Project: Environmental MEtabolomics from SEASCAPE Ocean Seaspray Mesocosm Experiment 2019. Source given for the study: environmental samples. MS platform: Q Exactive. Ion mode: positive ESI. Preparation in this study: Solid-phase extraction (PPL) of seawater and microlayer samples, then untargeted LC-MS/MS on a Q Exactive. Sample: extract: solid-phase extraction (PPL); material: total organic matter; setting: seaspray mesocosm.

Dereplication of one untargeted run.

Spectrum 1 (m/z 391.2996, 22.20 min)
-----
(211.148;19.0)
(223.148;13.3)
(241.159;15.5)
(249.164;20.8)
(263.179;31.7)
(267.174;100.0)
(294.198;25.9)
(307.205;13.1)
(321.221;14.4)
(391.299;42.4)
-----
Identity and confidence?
Ion formula probably C28H39O+. Confidence 0.77.
Fragment ions: 211.148 = C16H19+; 223.148 = C17H19+; 241.159 = C17H21O+; 249.164 = C19H21+; 263.179 = C20H23+; 267.174 = C19H23O+; 294.198 = C21H26O+•; 307.205 = C22H27O+ (C6H12 lost); 321.221 = C23H29O+ (C5H10 lost); 391.299 = C28H39O+ precursor

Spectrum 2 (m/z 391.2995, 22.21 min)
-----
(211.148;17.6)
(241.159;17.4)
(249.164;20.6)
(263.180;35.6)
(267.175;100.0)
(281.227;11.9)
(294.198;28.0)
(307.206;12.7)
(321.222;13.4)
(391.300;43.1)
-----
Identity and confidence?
Ion formula probably C28H39O+. Confidence 0.77.
Fragment ions: 211.148 = C16H19+; 241.159 = C17H21O+; 249.164 = C19H21+; 263.180 = C20H23+; 267.175 = C19H23O+; 281.227 = C21H29+; 294.198 = C21H26O+•; 307.206 = C22H27O+ (C6H12 lost); 321.222 = C23H29O+ (C5H10 lost); 391.300 = C28H39O+ precursor

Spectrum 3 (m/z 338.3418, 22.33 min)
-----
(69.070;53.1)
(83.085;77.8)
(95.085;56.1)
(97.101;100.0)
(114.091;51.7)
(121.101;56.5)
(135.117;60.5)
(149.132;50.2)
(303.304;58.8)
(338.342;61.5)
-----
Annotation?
[M+H]+ of FA 22:1 amide, C22H43NO; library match, given at the level the spectrum supports.
Fragment ions: 69.070 = C5H9+; 83.085 = C6H11+; 95.085 = C7H11+; 97.101 = C7H13+; 114.091 = C6H12NO+; 121.101 = C9H13+; 135.117 = C10H15+; 149.132 = C11H17+; 303.304 = C22H39+ (H2O + NH3 lost); 338.342 = C22H44NO+ precursor

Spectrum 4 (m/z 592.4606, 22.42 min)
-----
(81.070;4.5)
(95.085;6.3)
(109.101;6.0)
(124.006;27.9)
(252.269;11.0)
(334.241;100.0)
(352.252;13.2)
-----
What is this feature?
C32H66NO6S+; most likely C32H65NO6S as [M+H]+. No structure assigned. Likely class: Fatty Acyls. Confidence 0.93.
Ranked candidates for C32H65NO6S [M+H]+: CC(C)CCCCCCCCCCCC(O)C(CS(=O)(=O)O)NC(=O)C(O)CCCCCCCCCCC(C)C: 23%; CCCCCCCCCCCCCCC(O)C(CS(=O)(=O)O)NC(=O)C(O)CCCCCCCCCCCCC: 3%; something else: 74%
Fragment ions: 81.070 = C6H9+; 95.085 = C7H11+; 109.101 = C8H13+; 124.006 = C2H6NO3S+; 252.269 = C17H34N+; 334.241 = C17H36NO3S+; 352.252 = C17H38NO4S+

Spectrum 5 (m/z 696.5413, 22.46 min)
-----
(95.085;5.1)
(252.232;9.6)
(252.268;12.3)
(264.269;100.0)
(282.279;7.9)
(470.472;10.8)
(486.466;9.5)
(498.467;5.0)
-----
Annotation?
[M+H]+ of HexCer 18:1;O2/16:2, C40H73NO8 (rule-based lipid annotation).
Fragment ions: 95.085 = C7H11+; 252.232 = C16H30NO+; 252.268 = C17H34N+; 264.269 = C18H34N+; 282.279 = C18H36NO+; 470.472 = C33H60N+; 486.466 = C33H60NO+; 498.467 = C34H60NO+

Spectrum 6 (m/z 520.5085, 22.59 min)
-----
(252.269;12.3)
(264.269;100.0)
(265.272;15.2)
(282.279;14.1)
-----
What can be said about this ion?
Lipid: Cer 18:1;O2/16:0 (C34H67NO3, [M+H-H2O]+). Double-bond positions are not determined.
Fragment ions: 252.269 = C17H34N+; 264.269 = C18H34N+; 282.279 = C18H36NO+

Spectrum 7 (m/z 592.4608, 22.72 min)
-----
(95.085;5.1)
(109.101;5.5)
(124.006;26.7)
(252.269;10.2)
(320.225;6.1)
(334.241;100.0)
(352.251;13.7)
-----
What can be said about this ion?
C32H66NO6S+; most likely C32H65NO6S as [M+H]+. No structure assigned. Confidence 0.94.
Ranked candidates for C32H65NO6S [M+H]+: CC(C)CCCCCCCCCCCC(O)C(CS(=O)(=O)O)NC(=O)C(O)CCCCCCCCCCC(C)C: 23%; CCCCCCCCCCCCCCC(O)C(CS(=O)(=O)O)NC(=O)C(O)CCCCCCCCCCCCC: 3%; something else: 74%
Fragment ions: 95.085 = C7H11+; 109.101 = C8H13+; 124.006 = C2H6NO3S+; 252.269 = C17H34N+; 320.225 = C16H34NO3S+; 334.241 = C17H36NO3S+; 352.251 = C17H38NO4S+

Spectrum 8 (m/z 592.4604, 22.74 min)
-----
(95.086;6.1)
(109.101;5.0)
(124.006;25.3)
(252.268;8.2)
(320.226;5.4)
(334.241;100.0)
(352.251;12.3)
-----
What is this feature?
C32H66NO6S+; most likely C32H65NO6S as [M+H]+. No structure assigned. Confidence 0.94.
Ranked candidates for C32H65NO6S [M+H]+: CC(C)CCCCCCCCCCCC(O)C(CS(=O)(=O)O)NC(=O)C(O)CCCCCCCCCCC(C)C: 23%; CCCCCCCCCCCCCCC(O)C(CS(=O)(=O)O)NC(=O)C(O)CCCCCCCCCCCCC: 3%; something else: 74%
Fragment ions: 95.086 = C7H11+; 109.101 = C8H13+; 124.006 = C2H6NO3S+; 252.268 = C17H34N+; 320.226 = C16H34NO3S+; 334.241 = C17H36NO3S+; 352.251 = C17H38NO4S+
